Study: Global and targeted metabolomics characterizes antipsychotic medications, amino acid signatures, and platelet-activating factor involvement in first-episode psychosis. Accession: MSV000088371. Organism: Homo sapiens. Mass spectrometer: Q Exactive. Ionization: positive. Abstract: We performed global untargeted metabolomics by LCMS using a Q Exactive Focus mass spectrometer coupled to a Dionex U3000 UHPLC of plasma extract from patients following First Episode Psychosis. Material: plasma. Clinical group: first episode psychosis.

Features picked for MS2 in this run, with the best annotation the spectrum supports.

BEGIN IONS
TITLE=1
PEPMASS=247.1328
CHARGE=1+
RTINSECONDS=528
51.0234 59 C4H3+ loss of C11H16O3
53.0389 52 C4H5+ loss of C11H14O3
55.0547 53 C4H7+ loss of C11H12O3
56.9650 55
65.0388 146 C5H5+ loss of C10H14O3
67.0544 44 C5H7+ loss of C10H12O3
69.0701 44 C5H9+ loss of C10H10O3
79.0542 53 C6H7+ loss of C9H12O3
81.0699 43 C6H9+ loss of C9H10O3
91.0543 50 C7H7+ loss of C8H12O3
95.0492 139 C6H7O+ loss of C9H12O2
95.0856 55 C7H11+ loss of C8H8O3
105.0696 37
115.0541 107 C9H7+ loss of C6H12O3
123.0804 150 C8H11O+ loss of C7H8O2
124.0869 234
151.0754 999 C9H11O2+ loss of C6H8O
152.0785 46
188.0836 38
203.1068 244 C13H15O2+ loss of C2H4O
229.1229 325 C15H17O2+ loss of H2O
247.1330 551 C15H19O3+ precursor
END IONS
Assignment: Composition C15H19O3+; not identified further.

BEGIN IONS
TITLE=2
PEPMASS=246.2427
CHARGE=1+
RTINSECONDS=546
53.0028 7
56.9650 13
57.0702 135 C4H9+ loss of C10H23NO2
58.0653 10 C3H8N+ loss of C11H24O2
70.0652 203 C4H8N+ loss of C10H24O2
71.0857 17 C5H11+ loss of C9H21NO2
88.0757 164 C4H10NO+ loss of C10H22O
96.9830 8
102.0913 48 C5H12NO+ loss of C9H20O
106.0864 57 C4H12NO2+ loss of C10H20
124.0869 56
184.2077 9
228.2321 16 C14H30NO+ loss of H2O
246.2429 999 C14H32NO2+ precursor
END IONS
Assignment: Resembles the [M+H]+ spectrum of Lauryldiethanolamine (CCCCCCCCCCCCN(CCO)CCO, m/z 274.2741); the precursor differs by -C2H4. So [M+H]+ of C14H31NO2. Most simply C2H4 fewer (chain two carbons shorter), position undetermined.

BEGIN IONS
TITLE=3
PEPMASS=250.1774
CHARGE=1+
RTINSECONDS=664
50.0544 50
53.0026 142 C3HO+ loss of C10H24NNaO
53.0390 52 C4H5+ loss of C9H20NNaO2
56.9653 233
69.0282 53
69.9925 77
73.8837 57
79.0543 342 C6H7+ loss of C7H18NNaO2
81.0699 999 C6H9+ loss of C7H16NNaO2
83.0177 53
84.0443 105 C4H6NO+ loss of C9H19NaO
87.0188 115
91.9229 316
127.0502 104
170.0568 113
250.1778 919 C13H25NNaO2+ precursor
END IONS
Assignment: Composition C13H25NNaO2+; not identified further. Another ion of the same compound would help confirm this.

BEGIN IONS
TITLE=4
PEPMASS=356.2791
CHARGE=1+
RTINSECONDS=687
55.0545 45 C4H7+
56.0497 48 C3H6N+
57.0338 22
57.0701 59 C4H9+
58.0656 27
60.0811 113 C3H10N+
69.0699 48 C5H9+
71.0729 25
71.0855 20
82.0652 59 C5H8N+
83.0855 48 C6H11+
85.0284 999 C4H5O2+
86.0964 112 C5H12N+
98.9842 106
124.9997 69
184.0733 561 C9H12O4+•
236.2369 30
264.2690 222 C18H34N+ loss of C2H4O4
356.2794 617 C20H38NO4+ precursor
END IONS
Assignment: acylcarnitine; CAR 13:1; C20H37NO4; [M+H]+.

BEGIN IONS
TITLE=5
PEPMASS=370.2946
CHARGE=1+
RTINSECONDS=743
55.0546 51 C4H7+
57.0339 53 C3H5O+
57.0702 37
58.0655 43 C3H8N+
60.0811 151 C3H10N+
67.0545 44 C5H7+
69.0701 33
71.0730 42
82.0651 40
85.0284 999 C4H5O2+
86.0317 34
86.0965 89 C5H12N+
98.9843 84
121.1013 26
124.9997 63
144.1019 30
184.0735 428 C9H12O4+•
236.2374 58 C16H30N+ loss of C5H10O4
262.2523 43 C18H32N+ loss of C3H8O4
264.2689 98 C18H34N+ loss of C3H6O4
268.2643 25
370.2952 578 C21H40NO4+ precursor
END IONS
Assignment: Lipid: CAR 14:1 (C21H39NO4, [M+H]+).

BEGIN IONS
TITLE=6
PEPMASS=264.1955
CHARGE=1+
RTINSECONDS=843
53.0026 23
55.0547 32
65.0388 671 C5H5+ loss of C11H21NO2
66.0421 31
92.0492 175 C6H6N+ loss of C10H20O2
110.0600 22
113.0107 19
120.0445 106 C7H6NO+ loss of C9H20O
134.9491 22
137.0471 937 C7H7NO2+•
138.0507 43
152.0705 624 C8H10NO2+ loss of C8H16
153.0743 33
264.1959 999 C16H26NO2+ precursor
END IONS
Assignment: Composition C16H26NO2+; not identified further.

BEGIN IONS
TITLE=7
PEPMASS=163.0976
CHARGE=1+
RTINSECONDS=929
50.0154 52
54.0342 999 C3H4N+ loss of C5H7N3
55.0546 65 C4H7+ loss of C4H4N4
55.9347 737
57.0702 96 C4H9+ loss of C4H2N4
72.9372 622
79.0541 50 C6H7+ loss of C2H4N4
81.0448 686 C4H5N2+ loss of C4H6N2
82.0526 434
89.0597 73
90.9478 492
95.0491 55
95.0603 172 C5H7N2+ loss of C3H4N2
108.9583 56
113.9637 512
121.0638 74
122.0714 678 C6H8N3+ loss of C2H3N
123.0792 506 C6H9N3+•
131.9741 397
136.0871 243 C7H10N3+ loss of HCN
140.0814 162
163.0979 861 C8H11N4+ precursor
END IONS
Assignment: Composition C8H11N4+; not identified further.
